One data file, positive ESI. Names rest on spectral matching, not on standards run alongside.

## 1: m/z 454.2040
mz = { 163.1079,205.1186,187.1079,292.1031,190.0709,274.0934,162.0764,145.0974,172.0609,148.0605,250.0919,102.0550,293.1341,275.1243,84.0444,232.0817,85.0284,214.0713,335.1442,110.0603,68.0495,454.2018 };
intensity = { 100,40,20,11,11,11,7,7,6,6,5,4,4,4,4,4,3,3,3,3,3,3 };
label = ["C6H15N2O3+","C8H17N2O4+","C8H15N2O3+","C11H18NO8+","C7H12NO5+","C11H16NO7+","C6H12NO4+","C6H13N2O2+","C7H10NO4+","C5H10NO4+","C9H16NO7+","C4H8NO2+","C11H21N2O7+","C11H19N2O6+","C4H6NO+","","","","","","","precursor"]
ID: Likely formula C17H31N3O11 ([M+H]+, ion C17H32N3O11+). Retention 0.7 min.
Ranked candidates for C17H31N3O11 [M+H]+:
  3''-Oxogentamicin A2, NC1CC(N)C(OC2OC(CO)C(O)C(O)C2N)C(O)C1OC1OCC(O)C(=O)C1O 14%
  not listed 86%

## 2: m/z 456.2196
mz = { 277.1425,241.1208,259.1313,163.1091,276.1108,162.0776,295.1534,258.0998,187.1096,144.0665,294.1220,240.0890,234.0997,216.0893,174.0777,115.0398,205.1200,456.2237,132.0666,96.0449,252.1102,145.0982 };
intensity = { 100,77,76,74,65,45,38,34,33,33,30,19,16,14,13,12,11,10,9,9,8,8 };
label = ["C16H21O4+","C14H15N3O+•","C14H17N3O2+•","","C14H16N2O4+•","","C16H23O5+","","C11H13N3+•","C6H10NO3+","C14H18N2O5+•","C14H12N2O2+•","C12H14N2O3+•","C12H12N2O2+•","","C5H7O3+","","precursor","","C5H6NO+","","C6H13N2O2+"]
ID: Likely formula C17H33N3O11 ([M+H]+, ion C17H34N3O11+). Likely class: Organooxygen compounds. Retention 0.6 min.

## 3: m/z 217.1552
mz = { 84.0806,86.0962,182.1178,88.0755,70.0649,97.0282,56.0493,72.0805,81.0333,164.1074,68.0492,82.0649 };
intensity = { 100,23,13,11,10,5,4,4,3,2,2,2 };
label = ["C5H10N+","C5H12N+","C10H16NO2+ loss of H2O + NH3","C4H10NO+","C4H8N+","C5H5O2+","","","","","",""]
ID: Ion formula C10H21N2O3+; adduct and structure open. Retention 0.7 min.

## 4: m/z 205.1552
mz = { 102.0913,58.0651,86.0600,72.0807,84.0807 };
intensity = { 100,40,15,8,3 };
label = ["C5H12NO+","C3H8N+","C4H8NO+","C4H10N+",""]
ID: Ion formula C9H21N2O3+; adduct and structure open. Retention 0.9 min.

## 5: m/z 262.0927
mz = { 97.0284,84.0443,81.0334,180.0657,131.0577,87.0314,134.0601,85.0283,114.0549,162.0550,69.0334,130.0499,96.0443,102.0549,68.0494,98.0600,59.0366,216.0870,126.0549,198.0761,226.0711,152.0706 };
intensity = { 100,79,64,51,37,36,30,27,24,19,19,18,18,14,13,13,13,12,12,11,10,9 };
label = ["C5H5O2+","C4H6NO+","C5H5O+","C9H10NO3+ loss of CH6O4","","","C8H8NO+","C4H5O2+","C5H8NO2+","C9H8NO2+","C4H5O+","C5H8NO3+","C5H6NO+","C4H8NO2+","C4H6N+","C5H8NO+","","C9H14NO5+ loss of CH2O2","C6H8NO2+","C9H12NO4+ loss of CH2O2 + H2O","C10H12NO5+ loss of 2 H2O","C8H10NO2+"]
ID: Ion formula C10H16NO7+; adduct and structure open. Retention 0.9 min.

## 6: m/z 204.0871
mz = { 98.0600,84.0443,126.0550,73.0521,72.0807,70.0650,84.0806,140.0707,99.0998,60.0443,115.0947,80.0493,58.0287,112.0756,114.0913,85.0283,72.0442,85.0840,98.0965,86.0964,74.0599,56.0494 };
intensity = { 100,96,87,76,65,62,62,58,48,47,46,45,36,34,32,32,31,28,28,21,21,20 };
label = ["C5H8NO+","C4H6NO+","C6H8NO2+ loss of C2H6O3","","C4H10N+","C4H8N+","C5H10N+","C7H10NO2+ loss of CH2O2 + H2O","","C2H6NO+","","C5H6N+","C2H4NO+","C6H10NO+ loss of C2H4O4","C6H12NO+ loss of C2H2O4","C4H5O2+","C3H6NO+","","C6H12N+","C5H12N+","C3H8NO+","C3H6N+"]
ID: Ion formula C8H14NO5+; adduct and structure open. Retention 0.9 min.

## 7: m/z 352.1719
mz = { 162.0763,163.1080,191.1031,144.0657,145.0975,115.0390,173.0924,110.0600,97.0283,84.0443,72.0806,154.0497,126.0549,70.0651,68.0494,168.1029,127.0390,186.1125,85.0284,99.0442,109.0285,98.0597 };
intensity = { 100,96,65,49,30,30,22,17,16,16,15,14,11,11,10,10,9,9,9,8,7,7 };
label = ["C6H12NO4+","C6H15N2O3+","C7H15N2O4+","C6H10NO3+","C6H13N2O2+","C5H7O3+","C7H13N2O3+","C6H8NO+","C5H5O2+","C4H6NO+","C4H10N+","C7H8NO3+","C6H8NO2+","C4H8N+","C4H6N+","C9H14NO2+","C6H7O3+","C9H16NO3+","C4H5O2+","C5H7O2+","C6H5O2+","C5H8NO+"]
ID: Likely formula C13H25N3O8 ([M+H]+, ion C13H26N3O8+). Likely class: Organooxygen compounds. Retention 0.7 min.

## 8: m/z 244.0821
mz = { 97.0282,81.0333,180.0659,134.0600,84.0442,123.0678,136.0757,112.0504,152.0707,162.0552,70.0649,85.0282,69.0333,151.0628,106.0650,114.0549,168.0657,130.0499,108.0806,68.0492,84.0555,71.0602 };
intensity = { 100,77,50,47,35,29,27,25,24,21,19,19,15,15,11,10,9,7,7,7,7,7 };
label = ["C5H5O2+","C5H5O+","C9H10NO3+ loss of CH2O2 + H2O","C8H8NO+","C4H6NO+","C7H9NO+•","C8H10NO+","","C8H10NO2+ loss of C2H4O4","C9H8NO2+ loss of CH6O4","C4H8N+","C4H5O2+","C4H5O+","C8H9NO2+•","C7H8N+","C5H8NO2+","C8H10NO3+ loss of C2H4O3","C5H8NO3+","C7H10N+","C4H6N+","",""]
ID: Ion formula C10H14NO6+; adduct and structure open. Retention 0.9 min.

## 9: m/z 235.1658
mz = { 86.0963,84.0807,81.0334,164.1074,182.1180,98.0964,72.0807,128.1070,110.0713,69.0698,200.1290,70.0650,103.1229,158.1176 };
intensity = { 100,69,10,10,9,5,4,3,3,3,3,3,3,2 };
label = ["C5H12N+","C5H10N+","C5H5O+","C10H14NO+ loss of H9NO3","C10H16NO2+ loss of 2 H2O + NH3","C6H12N+","C4H10N+","","","","","","",""]
ID: Likely formula C10H22N2O4 ([M+H]+, ion C10H23N2O4+). Retention 0.7 min.
Ranked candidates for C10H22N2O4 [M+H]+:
  1-(5-aminopentylamino)-3,4,5-trihydroxypentan-2-one, NCCCCCNCC(=O)C(O)C(O)CO 39%
  NCCCCCNCC1OC(O)C(O)C1O (in silico) 3%
  not listed 58%

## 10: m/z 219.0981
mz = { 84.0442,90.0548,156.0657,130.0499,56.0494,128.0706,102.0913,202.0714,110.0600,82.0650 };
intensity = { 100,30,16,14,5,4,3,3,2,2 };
label = ["C4H6NO+","C3H8NO2+","C7H10NO3+ loss of CH5NO2","C5H8NO3+ loss of C3H7NO2","C3H6N+","C6H10NO2+ loss of C2H5NO3","","C8H12NO5+ loss of NH3","C6H8NO+","C5H8N+"]
ID: Tentative: Gamma-Glutamylalanine (C8H14N2O5, [M+H]+), CC(NC(=O)CCC(N)C(=O)O)C(=O)O, or a close isomer. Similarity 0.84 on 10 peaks. Retention 0.9 min.

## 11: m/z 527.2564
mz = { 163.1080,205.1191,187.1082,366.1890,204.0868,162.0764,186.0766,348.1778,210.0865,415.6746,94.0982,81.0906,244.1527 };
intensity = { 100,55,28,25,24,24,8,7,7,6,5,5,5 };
label = ["C6H15N2O3+","C8H17N2O4+","C8H15N2O3+","","C8H14NO5+","C6H12NO4+","C8H12NO4+","","C9H12N3O3+","","","",""]
ID: Likely formula C20H38N4O12 ([M+H]+, ion C20H39N4O12+). Retention 0.7 min.

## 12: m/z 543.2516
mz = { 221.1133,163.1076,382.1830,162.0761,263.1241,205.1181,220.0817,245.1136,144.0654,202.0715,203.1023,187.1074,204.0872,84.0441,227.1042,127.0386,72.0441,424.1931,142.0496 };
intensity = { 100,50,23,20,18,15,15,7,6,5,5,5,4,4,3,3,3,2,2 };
label = ["C8H17N2O5+","C6H15N2O3+","C14H28N3O9+","C6H12NO4+","C10H19N2O6+","C8H17N2O4+","C8H14NO6+","C10H17N2O5+","C6H10NO3+","C8H12NO5+","C8H15N2O4+","C8H15N2O3+","","","","","","",""]
ID: Likely formula C20H38N4O13 ([M+H]+, ion C20H39N4O13+). Retention 0.7 min.

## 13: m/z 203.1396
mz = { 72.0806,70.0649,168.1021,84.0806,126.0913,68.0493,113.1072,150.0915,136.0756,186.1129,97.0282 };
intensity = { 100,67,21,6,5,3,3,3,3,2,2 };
label = ["C4H10N+","C4H8N+","C9H14NO2+ loss of H2O + NH3","C5H10N+","C7H12NO+ loss of C2H7NO2","","","","","",""]
ID: Ion formula C9H19N2O3+; adduct and structure open. Retention 0.7 min.

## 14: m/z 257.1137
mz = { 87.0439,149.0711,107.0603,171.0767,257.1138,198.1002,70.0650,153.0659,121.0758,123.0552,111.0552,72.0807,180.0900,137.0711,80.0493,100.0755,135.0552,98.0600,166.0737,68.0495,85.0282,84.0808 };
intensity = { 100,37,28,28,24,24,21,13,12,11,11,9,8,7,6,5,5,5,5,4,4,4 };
label = ["C4H7O2+","C8H9N2O+","C6H7N2+","C7H11N2O3+ loss of C4H6O2","precursor","C9H14N2O3+•","C4H8N+","C7H9N2O2+","C7H9N2+","C6H7N2O+","C5H7N2O+","C4H10N+","","C7H9N2O+","C5H6N+","C5H10NO+","C7H7N2O+","C5H8NO+","","C4H6N+","C4H5O2+","C5H10N+"]
ID: Likely formula C11H16N2O5 ([M+H]+, ion C11H17N2O5+). Retention 0.8 min.

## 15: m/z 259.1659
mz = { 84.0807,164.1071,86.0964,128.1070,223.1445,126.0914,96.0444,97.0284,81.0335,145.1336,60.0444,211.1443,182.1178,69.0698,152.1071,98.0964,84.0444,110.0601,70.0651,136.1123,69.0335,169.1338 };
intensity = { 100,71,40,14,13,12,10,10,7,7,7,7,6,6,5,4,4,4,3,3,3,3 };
label = ["C5H10N+","C10H14NO+ loss of C2H9NO3","C5H12N+","C7H14NO+","C12H19N2O2+ loss of 2 H2O","C7H12NO+","C5H6NO+","C5H5O2+","C5H5O+","C7H17N2O+","C2H6NO+","C11H19N2O2+ loss of CH4O2","C10H16NO2+ loss of C2H7NO2","C5H9+","C9H14NO+","C6H12N+","C4H6NO+","C6H8NO+","","","",""]
ID: Likely formula C12H22N2O4 ([M+H]+, ion C12H23N2O4+). Retention 0.9 min.

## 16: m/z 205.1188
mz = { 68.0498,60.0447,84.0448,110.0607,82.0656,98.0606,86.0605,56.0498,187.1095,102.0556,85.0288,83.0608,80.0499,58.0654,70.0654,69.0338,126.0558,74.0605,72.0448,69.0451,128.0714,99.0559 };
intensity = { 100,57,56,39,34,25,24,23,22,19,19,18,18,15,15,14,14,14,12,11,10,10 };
label = ["C4H6N+","C2H6NO+","C4H6NO+","C6H8NO+ loss of C2H9NO3","C5H8N+","C5H8NO+","C4H8NO+","C3H6N+","","C4H8NO2+","C4H5O2+","C4H7N2+","C5H6N+","C3H8N+","C4H8N+","C4H5O+","C6H8NO2+ loss of C2H9NO2","C3H8NO+","C3H6NO+","C3H5N2+","C6H10NO2+ loss of C2H7NO2","C4H7N2O+"]
ID: Ion formula C8H17N2O4+; adduct and structure open. Retention 0.6 min.

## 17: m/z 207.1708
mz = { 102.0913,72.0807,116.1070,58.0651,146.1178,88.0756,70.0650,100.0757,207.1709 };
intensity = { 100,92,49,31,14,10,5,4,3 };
label = ["C5H12NO+","C4H10N+","C6H14NO+ loss of C3H9NO2","C3H8N+","C7H16NO2+ loss of C2H7NO","C4H10NO+","C4H8N+","","precursor"]
ID: Ion formula C9H23N2O3+; adduct and structure open. Likely class: Organonitrogen compounds. Retention 0.7 min.

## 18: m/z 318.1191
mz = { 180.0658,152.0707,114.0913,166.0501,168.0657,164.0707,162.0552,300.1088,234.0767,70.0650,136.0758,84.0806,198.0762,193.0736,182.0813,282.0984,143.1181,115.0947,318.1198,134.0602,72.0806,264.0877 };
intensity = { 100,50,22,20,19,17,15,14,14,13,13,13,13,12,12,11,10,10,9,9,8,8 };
label = ["C9H10NO3+","C8H10NO2+","C6H12NO+","C8H8NO3+","C8H10NO3+","C9H10NO2+","C9H8NO2+","C13H18NO7+ loss of H2O","C12H12NO4+ loss of CH8O4","C4H8N+","C8H10NO+","C5H10N+","C9H12NO4+","C10H11NO3+•","C9H12NO3+","C13H16NO6+ loss of 2 H2O","","","precursor","C8H8NO+","C4H10N+","C13H14NO5+ loss of 3 H2O"]
ID: Ion formula C13H20NO8+; adduct and structure open. Retention 0.9 min.

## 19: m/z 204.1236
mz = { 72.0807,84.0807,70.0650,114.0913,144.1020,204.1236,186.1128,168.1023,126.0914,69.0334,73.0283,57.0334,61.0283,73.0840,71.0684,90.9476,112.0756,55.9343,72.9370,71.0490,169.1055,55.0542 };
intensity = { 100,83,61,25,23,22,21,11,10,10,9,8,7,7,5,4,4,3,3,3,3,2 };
label = ["C4H10N+","C5H10N+","C4H8N+","C6H12NO+ loss of C3H6O3","C7H14NO2+ loss of C2H4O2","precursor","C9H16NO3+ loss of H2O","C9H14NO2+ loss of 2 H2O","C7H12NO+ loss of C2H6O3","C4H5O+","C3H5O2+","C3H5O+","C2H5O2+","","","","C6H10NO+ loss of C3H8O3","","","","",""]
ID: Ion formula C9H18NO4+; adduct and structure open. Possibly formed in the source. Retention 0.7 min.

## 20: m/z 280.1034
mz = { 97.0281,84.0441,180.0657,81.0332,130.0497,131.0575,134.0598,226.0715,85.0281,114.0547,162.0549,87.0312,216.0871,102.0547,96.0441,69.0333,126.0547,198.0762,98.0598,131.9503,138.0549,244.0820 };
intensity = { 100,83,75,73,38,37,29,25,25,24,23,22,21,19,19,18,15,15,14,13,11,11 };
label = ["C5H5O2+","C4H6NO+","C9H10NO3+","C5H5O+","C5H8NO3+","","C8H8NO+","C10H12NO5+ loss of 3 H2O","C4H5O2+","C5H8NO2+","C9H8NO2+","","C9H14NO5+ loss of CH2O2 + H2O","C4H8NO2+","C5H6NO+","C4H5O+","C6H8NO2+","C9H12NO4+ loss of CH6O4","C5H8NO+","","C7H8NO2+","C10H14NO6+ loss of 2 H2O"]
ID: Likely formula C10H17NO8 ([M+H]+, ion C10H18NO8+). Retention 0.9 min.
Ranked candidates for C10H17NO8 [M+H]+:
  O=C(O)CCC(NCC1(O)OCC(O)C1O)C(=O)O (in silico) 7%
  O=C(O)CCC(NCC(=O)C(O)C(O)CO)C(=O)O (in silico) 4%
  NC(CCC(=O)O)C(=O)OCC1OC(O)C(O)C1O 4%
  not listed 85%

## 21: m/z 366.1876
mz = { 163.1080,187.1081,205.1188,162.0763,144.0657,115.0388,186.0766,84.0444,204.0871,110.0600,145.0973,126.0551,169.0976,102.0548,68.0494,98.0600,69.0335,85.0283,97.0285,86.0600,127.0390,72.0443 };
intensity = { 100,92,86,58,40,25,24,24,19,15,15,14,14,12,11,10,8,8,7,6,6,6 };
label = ["C6H15N2O3+","C8H15N2O3+","C8H17N2O4+","C6H12NO4+","C6H10NO3+","C5H7O3+","C8H12NO4+","C4H6NO+","C8H14NO5+","C6H8NO+","C6H13N2O2+","C6H8NO2+","C8H13N2O2+","C4H8NO2+","C4H6N+","C5H8NO+","C4H5O+","C4H5O2+","C5H5O2+","C4H8NO+","C6H7O3+","C3H6NO+"]
ID: Likely formula C14H27N3O8 ([M+H]+, ion C14H28N3O8+). Likely class: Organooxygen compounds. Retention 0.6 min.

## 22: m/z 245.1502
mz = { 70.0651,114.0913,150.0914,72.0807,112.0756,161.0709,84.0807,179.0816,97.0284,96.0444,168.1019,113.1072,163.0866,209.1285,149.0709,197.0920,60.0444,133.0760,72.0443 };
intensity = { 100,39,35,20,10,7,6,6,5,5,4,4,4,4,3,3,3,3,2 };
label = ["C4H8N+","C6H12NO+","C9H12NO+ loss of C2H9NO3","C4H10N+","C6H10NO+","C9H9N2O+ loss of C2H12O3","C5H10N+","C9H11N2O2+ loss of C2H10O2","C5H5O2+","C5H6NO+","C9H14NO2+ loss of C2H7NO2","C6H13N2+","C9H11N2O+ loss of C2H10O3","","","","","",""]
ID: Ion formula C11H21N2O4+; adduct and structure open. Retention 0.9 min.

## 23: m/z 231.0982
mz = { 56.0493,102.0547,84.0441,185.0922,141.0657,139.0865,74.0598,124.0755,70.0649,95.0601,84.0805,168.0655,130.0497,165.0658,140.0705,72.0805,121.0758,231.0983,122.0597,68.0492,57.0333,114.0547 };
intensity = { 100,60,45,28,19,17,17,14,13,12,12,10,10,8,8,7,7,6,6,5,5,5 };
label = ["C3H6N+","C4H8NO2+","C4H6NO+","C8H13N2O3+ loss of CH2O2","C6H9N2O2+ loss of C3H6O3","C7H11N2O+ loss of C2H4O4","C3H8NO+","C7H10NO+","C4H8N+","C5H7N2+","C5H10N+","C8H10NO3+ loss of CH5NO2","C5H8NO3+","C8H9N2O2+ loss of CH6O3","C7H10NO2+ loss of C2H5NO3","C4H10N+","C7H9N2+","precursor","C7H8NO+","C4H6N+","C3H5O+","C5H8NO2+"]
ID: Ion formula C9H15N2O5+; adduct and structure open. Likely class: Carboxylic acids and derivatives. Retention 0.9 min.

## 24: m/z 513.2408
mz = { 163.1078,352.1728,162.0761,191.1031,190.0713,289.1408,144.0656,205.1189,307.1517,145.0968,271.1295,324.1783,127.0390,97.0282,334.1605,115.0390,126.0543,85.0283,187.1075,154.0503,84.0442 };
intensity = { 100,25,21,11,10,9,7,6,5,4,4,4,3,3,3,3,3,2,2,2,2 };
label = ["C6H15N2O3+","","C6H12NO4+","C7H15N2O4+","C7H12NO5+","C12H21N2O6+","C6H10NO3+","C8H17N2O4+","","C6H13N2O2+","C12H19N2O5+","","","","","","","","","",""]
ID: Likely formula C19H36N4O12 ([M+H]+, ion C19H37N4O12+). Retention 0.7 min.

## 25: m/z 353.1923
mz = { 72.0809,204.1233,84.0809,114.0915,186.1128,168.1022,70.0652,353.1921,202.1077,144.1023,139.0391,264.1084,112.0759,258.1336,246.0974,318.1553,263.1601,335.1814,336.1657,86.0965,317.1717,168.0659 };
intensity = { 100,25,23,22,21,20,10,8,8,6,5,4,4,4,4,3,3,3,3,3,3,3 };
label = ["C4H10N+","C9H18NO4+","C5H10N+","C6H12NO+","C9H16NO3+","C9H14NO2+","C4H8N+","precursor","C9H16NO4+","C7H14NO2+","C7H7O3+","","","","","","","","","","",""]
ID: Likely formula C14H28N2O8 ([M+H]+, ion C14H29N2O8+). Retention 0.7 min.

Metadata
Organism: Burkholderia
Mass spectrometer: Orbitrap ID-X
Study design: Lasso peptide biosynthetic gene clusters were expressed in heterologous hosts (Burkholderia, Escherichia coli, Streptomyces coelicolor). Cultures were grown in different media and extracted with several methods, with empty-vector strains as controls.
Extract: butanol
Method: Orbitrap ID-X LC-MS/MS
Medium: M20
Study: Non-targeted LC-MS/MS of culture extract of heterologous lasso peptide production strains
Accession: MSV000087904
